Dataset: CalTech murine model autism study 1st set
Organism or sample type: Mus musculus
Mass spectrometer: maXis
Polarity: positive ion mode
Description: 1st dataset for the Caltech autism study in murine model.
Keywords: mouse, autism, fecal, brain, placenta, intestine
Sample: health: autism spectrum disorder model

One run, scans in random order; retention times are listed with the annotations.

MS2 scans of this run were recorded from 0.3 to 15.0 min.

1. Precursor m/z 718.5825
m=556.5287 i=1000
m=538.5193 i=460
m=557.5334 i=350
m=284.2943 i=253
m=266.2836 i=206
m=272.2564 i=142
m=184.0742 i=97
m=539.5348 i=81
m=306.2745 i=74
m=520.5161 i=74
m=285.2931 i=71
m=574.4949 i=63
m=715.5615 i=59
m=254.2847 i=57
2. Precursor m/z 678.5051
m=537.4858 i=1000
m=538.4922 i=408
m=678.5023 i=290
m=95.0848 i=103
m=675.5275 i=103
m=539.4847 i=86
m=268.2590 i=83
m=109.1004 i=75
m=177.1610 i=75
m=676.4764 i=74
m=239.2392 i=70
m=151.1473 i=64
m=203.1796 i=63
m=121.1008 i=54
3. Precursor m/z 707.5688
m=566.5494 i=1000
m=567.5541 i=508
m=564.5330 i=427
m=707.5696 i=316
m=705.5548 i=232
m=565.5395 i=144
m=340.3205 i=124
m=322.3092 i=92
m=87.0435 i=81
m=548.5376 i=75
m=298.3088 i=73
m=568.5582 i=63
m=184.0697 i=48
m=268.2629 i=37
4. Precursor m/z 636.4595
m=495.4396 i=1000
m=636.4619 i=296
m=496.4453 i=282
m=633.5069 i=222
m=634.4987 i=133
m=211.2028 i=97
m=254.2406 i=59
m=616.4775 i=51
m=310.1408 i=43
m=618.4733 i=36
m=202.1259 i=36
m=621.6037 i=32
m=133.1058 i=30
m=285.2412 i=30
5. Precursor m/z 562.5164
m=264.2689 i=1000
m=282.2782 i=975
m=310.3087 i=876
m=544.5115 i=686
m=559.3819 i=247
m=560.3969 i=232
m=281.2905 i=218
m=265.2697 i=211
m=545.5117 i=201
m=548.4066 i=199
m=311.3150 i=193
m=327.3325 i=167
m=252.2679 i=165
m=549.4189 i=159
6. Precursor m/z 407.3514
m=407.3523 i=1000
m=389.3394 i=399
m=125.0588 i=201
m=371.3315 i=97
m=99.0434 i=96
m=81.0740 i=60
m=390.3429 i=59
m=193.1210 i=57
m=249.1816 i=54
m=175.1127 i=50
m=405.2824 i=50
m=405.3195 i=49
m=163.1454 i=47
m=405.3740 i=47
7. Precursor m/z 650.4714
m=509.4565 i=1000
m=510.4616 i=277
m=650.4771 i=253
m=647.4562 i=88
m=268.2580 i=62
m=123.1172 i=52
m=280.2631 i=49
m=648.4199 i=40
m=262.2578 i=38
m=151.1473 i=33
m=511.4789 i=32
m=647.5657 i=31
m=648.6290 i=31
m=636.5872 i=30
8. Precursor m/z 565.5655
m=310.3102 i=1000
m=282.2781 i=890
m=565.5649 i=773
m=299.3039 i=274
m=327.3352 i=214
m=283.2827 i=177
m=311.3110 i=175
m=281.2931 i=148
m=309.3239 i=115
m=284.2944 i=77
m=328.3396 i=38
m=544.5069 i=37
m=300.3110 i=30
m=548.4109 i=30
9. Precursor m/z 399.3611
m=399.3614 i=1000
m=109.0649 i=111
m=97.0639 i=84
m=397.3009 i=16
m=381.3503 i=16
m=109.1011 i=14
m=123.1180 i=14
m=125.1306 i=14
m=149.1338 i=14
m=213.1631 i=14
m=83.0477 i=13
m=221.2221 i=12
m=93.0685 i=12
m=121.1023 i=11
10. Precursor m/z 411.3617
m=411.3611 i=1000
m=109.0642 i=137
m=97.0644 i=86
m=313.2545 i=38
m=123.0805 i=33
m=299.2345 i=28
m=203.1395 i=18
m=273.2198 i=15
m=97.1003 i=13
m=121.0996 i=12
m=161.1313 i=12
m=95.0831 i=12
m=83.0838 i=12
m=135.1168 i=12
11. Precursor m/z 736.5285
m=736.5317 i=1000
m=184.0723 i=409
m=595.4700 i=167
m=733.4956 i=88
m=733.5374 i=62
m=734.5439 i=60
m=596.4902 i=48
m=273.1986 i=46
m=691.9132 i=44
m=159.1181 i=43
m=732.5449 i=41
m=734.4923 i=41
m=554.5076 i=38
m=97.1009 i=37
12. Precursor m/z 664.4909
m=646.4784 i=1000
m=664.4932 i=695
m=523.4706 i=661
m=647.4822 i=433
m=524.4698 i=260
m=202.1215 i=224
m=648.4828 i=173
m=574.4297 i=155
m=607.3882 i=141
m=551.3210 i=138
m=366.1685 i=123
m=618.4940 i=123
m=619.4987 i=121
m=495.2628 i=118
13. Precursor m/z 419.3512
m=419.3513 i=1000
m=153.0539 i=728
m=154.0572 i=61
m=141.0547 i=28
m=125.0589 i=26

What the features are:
1 (718.5825): [M+H]+ of HexCer 34:0;O3, C40H79NO9. tR 12.6 min.
Peak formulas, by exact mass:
- 184.0742 C12H10NO+
- 266.2836 C18H36N+
- 272.2564 C16H34NO2+
- 284.2943 C18H38NO+
- 556.5287 C34H70NO4+ loss of C6H10O5
2 (678.5051): PE 31:0, C36H72NO8P, [M+H]+; phosphatidylethanolamine by its class-specific fragments. tR 13.6 min.
Peak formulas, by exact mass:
- 95.0848 C7H11+
- 109.1004 C8H13+
- 121.1008 C9H13+
- 151.1473 C11H19+
- 537.4858 C34H65O4+ loss of C2H8NO4P
- 678.5023 precursor
3 (707.5688): [M+H]+ of PE-Cer 36:0;O3, C38H79N2O7P. tR 12.3 min.
Peak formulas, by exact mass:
- 87.0435 C4H7O2+
- 298.3088 C19H40NO+
- 322.3092 C21H40NO+
- 340.3205 C21H42NO2+
- 548.5376 C36H70NO2+ loss of C2H10NO5P
- 564.5330 C36H70NO3+ loss of C2H10NO4P
- 566.5494 C36H72NO3+ loss of C2H8NO4P
- 707.5696 precursor
4 (636.4595): Level 3: PE 28:0 | C33H66NO8P | [M+H]+. tR 11.9 min.
Peak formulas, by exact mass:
- 310.1408 C12H25NO6P+
- 495.4396 C31H59O4+ loss of C2H8NO4P
- 636.4619 precursor
5 (562.5164): Lipid: Cer 18:1;O2/18:2 (C36H67NO3, [M+H]+). Double-bond positions are not determined. tR 13.4 min.
Peak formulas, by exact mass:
- 252.2679 C17H34N+
- 282.2782 C18H36NO+
- 310.3087 C20H40NO+
6 (407.3514): The ion is C26H47O3+. tR 12.3 min.
Peak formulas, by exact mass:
- 99.0434 C5H7O2+
- 125.0588 C7H9O2+
- 193.1210 C12H17O2+
- 389.3394 C26H45O2+ loss of H2O
- 407.3523 precursor
7 (650.4714): Level 3: PE 29:0 | C34H68NO8P | [M+H]+. tR 12.2 min.
Peak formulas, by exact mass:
- 123.1172 C9H15+
- 280.2631 C18H34NO+
- 650.4771 precursor
8 (565.5655): C36H73N2O2+; most likely C36H72N2O2 as [M+H]+. No structure assigned. tR 13.4 min.
Candidates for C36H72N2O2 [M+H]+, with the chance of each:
- 52% N-[2-(hexadecanoylamino)ethyl]octadecanamide, CCCCCCCCCCCCCCCCCC(=O)NCCNC(=O)CCCCCCCCCCCCCCC
- 48% not listed
Peak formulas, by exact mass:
- 281.2931 C18H37N2+
- 282.2781 C18H36NO+
- 284.2944 C18H38NO+
- 299.3039 C18H39N2O+
- 310.3102 C20H40NO+
- 327.3352 C20H43N2O+
- 565.5649 precursor
9 (399.3611): The ion is C28H47O+. Class: Steroids and steroid derivatives. tR 13.3 min.
Candidates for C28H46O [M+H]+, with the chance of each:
- 21% CCC(C)CCCC(C)C1CCC2C3CCC4=CC(=O)CCC4(C)C3CCC12C
- 11% campest-4-en-3-one, CC(C)C(C)CCC(C)C1CCC2C3CCC4=CC(=O)CCC4(C)C3CCC12C
- 5% Dihydrotachysterol, CC1CCC(O)CC1=CC=C1CCCC2(C)C1CCC2C(C)C=CC(C)C(C)C
- 5% CCC(CCCC(C)C)C1CCC2C3CCC4=CC(=O)CCC4(C)C3CCC12C
- 4% CC(C)CCCC(C)C1CCC2C3C(C)CC4=CC(=O)CCC4(C)C3CCC12C
- 54% not listed
Peak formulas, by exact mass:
- 93.0685 C7H9+
- 97.0639 C6H9O+
- 109.0649 C7H9O+
- 109.1011 C8H13+
- 213.1631 C16H21+ loss of C12H26O
- 381.3503 C28H45+ loss of H2O
- 399.3614 precursor
10 (411.3617): C29H47O+; most likely C29H46O as [M+H]+. No structure assigned. Class: Steroids and steroid derivatives. tR 13.1 min.
Candidates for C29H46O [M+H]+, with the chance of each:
- 21% Stigmasta-4,22-dien-3-one, CCC(C=CC(C)C1CCC2C3CCC4=CC(=O)CCC4(C)C3CCC12C)C(C)C
- 3% C=C(CCC(C)C1CCC2C3CCC4=CC(=O)CCC4(C)C3CCC12C)C(C)CC
- 76% not listed
Peak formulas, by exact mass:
- 97.0644 C6H9O+
- 97.1003 C7H13+
- 109.0642 C7H9O+
- 123.0805 C8H11O+
- 135.1168 C10H15+
- 161.1313 C12H17+
- 273.2198 C19H29O+ loss of C10H18
- 411.3611 precursor
11 (736.5285): [M+H]+ of PC O-34:6, C42H74NO7P (rule-based lipid annotation). tR 12.0 min.
Peak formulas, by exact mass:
- 97.1009 C7H13+
- 184.0723 C5H15NO4P+
- 595.4700 C39H63O4+ loss of C3H12NO3P
- 736.5317 precursor
12 (664.4909): Lipid: PE 30:0 (C35H70NO8P, [M+H]+). tR 13.1 min.
Peak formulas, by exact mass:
- 202.1215 C13H16NO+
- 523.4706 C33H63O4+ loss of C2H8NO4P
- 646.4784 C35H69NO7P+ loss of H2O
- 664.4932 precursor
13 (419.3512): C27H47O3+; most likely C27H46O3 as [M+H]+. No structure assigned. tR 12.5 min.
Candidates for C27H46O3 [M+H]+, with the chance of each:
- 8% CCCCCCCCCCCCCCCCCCCCC1=CC(=O)C=C(OC)C1=O (in silico)
- 4% COc1c(O)cc(O)cc1CCC(C)CCCC(C)CCCC(C)CCC=C(C)C
- 88% not listed
Peak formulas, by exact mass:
- 153.0539 C8H9O3+
- 419.3513 precursor
